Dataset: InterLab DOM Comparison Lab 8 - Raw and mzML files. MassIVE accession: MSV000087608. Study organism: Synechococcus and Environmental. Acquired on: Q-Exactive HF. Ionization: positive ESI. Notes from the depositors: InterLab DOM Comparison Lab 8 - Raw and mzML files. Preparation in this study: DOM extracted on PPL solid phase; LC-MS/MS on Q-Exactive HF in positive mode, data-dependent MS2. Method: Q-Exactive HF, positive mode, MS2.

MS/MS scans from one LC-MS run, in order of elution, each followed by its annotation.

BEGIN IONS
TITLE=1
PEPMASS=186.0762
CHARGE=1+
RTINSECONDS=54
186.076 49 C8H12NO4+ (precursor)
168.102 8
168.066 29 C8H10NO3+ (loss of H2O)
163.018 11
162.968 10
144.958 12
144.066 60 C6H10NO3+ (loss of C2H2O)
138.055 100 C7H8NO2+ (loss of CH4O2)
126.055 45 C6H8NO2+ (loss of C2H4O2)
98.061 24 C5H8NO+ (loss of C3H4O3)
96.045 12 C5H6NO+ (loss of C3H6O3)
86.097 11 C5H12N+ (loss of C3O4)
84.960 18
84.081 8 C5H10N+
END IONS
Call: Ion formula C8H12NO4+; adduct and structure open. Possibly formed in the source. Estimated probability 1.00.

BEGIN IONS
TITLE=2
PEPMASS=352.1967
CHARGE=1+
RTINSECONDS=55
352.197 74 C15H30NO8+ (precursor)
320.170 18 C14H26NO7+ (loss of CH4O)
216.167 14
174.113 100 C8H16NO3+
160.097 34 C7H14NO3+
156.102 12 C8H14NO2+
142.086 30 C7H12NO2+
132.102 13 C6H14NO2+
118.087 30 C5H12NO2+
116.071 17 C5H10NO2+
112.076 11 C6H10NO+
98.061 40 C5H8NO+
88.076 19 C4H10NO+
74.061 29 C3H8NO+
END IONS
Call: C15H30NO8+; most likely C15H29NO8 as [M+H]+. No structure assigned. Class: Organooxygen compounds. Estimated probability 0.94.

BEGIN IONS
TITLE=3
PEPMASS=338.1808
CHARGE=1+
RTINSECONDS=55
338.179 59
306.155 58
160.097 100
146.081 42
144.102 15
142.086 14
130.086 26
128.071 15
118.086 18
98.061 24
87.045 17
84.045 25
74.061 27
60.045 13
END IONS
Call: Unassigned.

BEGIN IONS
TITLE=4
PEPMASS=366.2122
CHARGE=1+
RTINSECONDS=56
366.211 54 C16H32NO8+ (precursor)
334.186 16 C15H28NO7+ (loss of CH4O)
188.128 28 C9H18NO3+
174.113 100 C8H16NO3+
156.102 11 C8H14NO2+
138.055 13 C7H8NO2+
132.102 17 C6H14NO2+
124.076 13 C7H10NO+
112.076 17 C6H10NO+
100.076 14 C5H10NO+
98.061 12 C5H8NO+
88.076 26 C4H10NO+
83.050 12 C5H7O+
74.061 11 C3H8NO+
END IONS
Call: C16H32NO8+; most likely C16H31NO8 as [M+H]+. No structure assigned. Class: Organooxygen compounds. Estimated probability 0.96.

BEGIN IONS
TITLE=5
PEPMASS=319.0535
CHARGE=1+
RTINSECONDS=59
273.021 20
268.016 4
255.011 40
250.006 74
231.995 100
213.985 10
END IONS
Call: Not annotated.

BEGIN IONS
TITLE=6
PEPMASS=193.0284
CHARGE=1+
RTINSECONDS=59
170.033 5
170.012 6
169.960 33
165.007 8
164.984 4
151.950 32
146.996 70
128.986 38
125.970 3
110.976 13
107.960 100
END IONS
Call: No confident match or formula.

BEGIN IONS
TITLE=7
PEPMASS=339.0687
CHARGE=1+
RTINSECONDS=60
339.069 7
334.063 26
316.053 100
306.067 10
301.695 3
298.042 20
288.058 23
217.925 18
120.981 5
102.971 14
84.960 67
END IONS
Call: No annotation.

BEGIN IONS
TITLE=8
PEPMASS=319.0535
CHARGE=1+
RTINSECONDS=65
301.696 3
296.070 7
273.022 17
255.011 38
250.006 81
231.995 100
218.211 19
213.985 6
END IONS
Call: Unknown.

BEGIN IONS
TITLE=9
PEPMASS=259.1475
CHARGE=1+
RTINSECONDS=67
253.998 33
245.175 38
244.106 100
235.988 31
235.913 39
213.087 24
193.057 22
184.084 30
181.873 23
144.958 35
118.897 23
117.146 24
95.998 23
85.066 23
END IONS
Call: Not annotated.

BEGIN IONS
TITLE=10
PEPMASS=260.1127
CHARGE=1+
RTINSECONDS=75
260.113 100 C11H18NO6+ (precursor)
243.134 3
242.150 7
242.104 3 C11H16NO5+ (loss of H2O)
224.091 6
220.936 4
214.107 19 C10H16NO4+ (loss of CH2O2)
200.092 4 C9H14NO4+ (loss of C2H4O2)
186.076 4 C8H12NO4+ (loss of C3H6O2)
182.081 8 C9H12NO3+ (loss of C2H6O3)
160.097 5 C7H14NO3+
154.086 5 C8H12NO2+
152.071 11 C8H10NO2+
86.097 3 C5H12N+
END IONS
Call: C11H18NO6+; most likely C11H17NO6 as [M+H]+. No structure assigned. Class: Carboxylic acids and derivatives. Estimated probability 0.93.

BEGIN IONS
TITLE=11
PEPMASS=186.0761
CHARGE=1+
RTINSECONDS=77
186.076 35 C8H12NO4+ (precursor)
168.065 25 C8H10NO3+ (loss of H2O)
167.974 4
162.969 9
144.958 12
144.066 46 C6H10NO3+ (loss of C2H2O)
138.055 100 C7H8NO2+ (loss of CH4O2)
127.039 5 C6H7O3+ (loss of C2H5NO)
126.055 31 C6H8NO2+ (loss of C2H4O2)
109.029 3
98.060 11 C5H8NO+ (loss of C3H4O3)
96.045 7 C5H6NO+ (loss of C3H6O3)
84.960 3
84.045 4 C4H6NO+
END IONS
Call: Ion formula C8H12NO4+; adduct and structure open. Class: Organooxygen compounds. Possibly formed in the source. Estimated probability 1.00.

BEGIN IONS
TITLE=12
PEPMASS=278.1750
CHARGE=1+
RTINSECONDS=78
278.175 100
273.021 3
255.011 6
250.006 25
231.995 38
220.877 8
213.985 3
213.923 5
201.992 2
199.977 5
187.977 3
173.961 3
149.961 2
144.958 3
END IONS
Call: No annotation.
